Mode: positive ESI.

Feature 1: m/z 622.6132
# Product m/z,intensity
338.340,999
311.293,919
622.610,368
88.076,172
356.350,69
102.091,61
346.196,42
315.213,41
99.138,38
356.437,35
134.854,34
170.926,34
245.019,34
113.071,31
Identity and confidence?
Composition C40H80NO3+; not identified further. tR 80.5 min.
Peaks: m/z 88.076 C4H10NO+; m/z 102.091 C5H12NO+; m/z 311.293 C20H39O2+; m/z 338.340 C22H44NO+; m/z 356.350 C22H46NO2+; m/z 622.610 C40H80NO3+ (precursor)

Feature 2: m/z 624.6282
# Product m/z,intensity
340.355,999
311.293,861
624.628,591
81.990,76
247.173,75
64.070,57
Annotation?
Composition C40H82NO3+; not identified further. tR 81.2 min.
Peaks: m/z 311.293 C20H39O2+; m/z 340.355 C22H46NO+; m/z 624.628 C40H82NO3+ (precursor)

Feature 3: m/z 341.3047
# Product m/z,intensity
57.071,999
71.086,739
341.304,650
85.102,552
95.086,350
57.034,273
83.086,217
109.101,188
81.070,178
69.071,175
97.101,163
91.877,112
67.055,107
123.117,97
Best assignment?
Composition C21H41O3+; not identified further. tR 80.7 min.
Peaks: m/z 57.034 C3H5O+; m/z 57.071 C4H9+; m/z 67.055 C5H7+; m/z 69.071 C5H9+; m/z 71.086 C5H11+; m/z 81.070 C6H9+; m/z 83.086 C6H11+; m/z 85.102 C6H13+; m/z 95.086 C7H11+; m/z 97.101 C7H13+; m/z 109.101 C8H13+; m/z 123.117 C9H15+; m/z 341.304 C21H41O3+ (precursor)

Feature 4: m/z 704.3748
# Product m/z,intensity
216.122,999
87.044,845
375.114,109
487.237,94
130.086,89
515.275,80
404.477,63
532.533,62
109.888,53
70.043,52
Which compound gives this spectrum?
Unassigned. tR 81.2 min.

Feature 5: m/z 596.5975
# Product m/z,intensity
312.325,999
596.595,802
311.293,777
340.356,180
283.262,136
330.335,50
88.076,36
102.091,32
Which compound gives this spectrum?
Composition C38H78NO3+; not identified further. Class: Fatty Acyls. tR 80.3 min.
Peaks: m/z 283.262 C18H35O2+; m/z 311.293 C20H39O2+; m/z 312.325 C20H42NO+; m/z 330.335 C20H44NO2+; m/z 340.356 C22H46NO+; m/z 596.595 C38H78NO3+ (precursor)

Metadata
Source: Streptomyces coelicolor
MS platform: Diones UltiMate 3000
Preparation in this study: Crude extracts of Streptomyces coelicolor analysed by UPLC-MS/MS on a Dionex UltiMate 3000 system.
Project: Streptomyces data August 2019
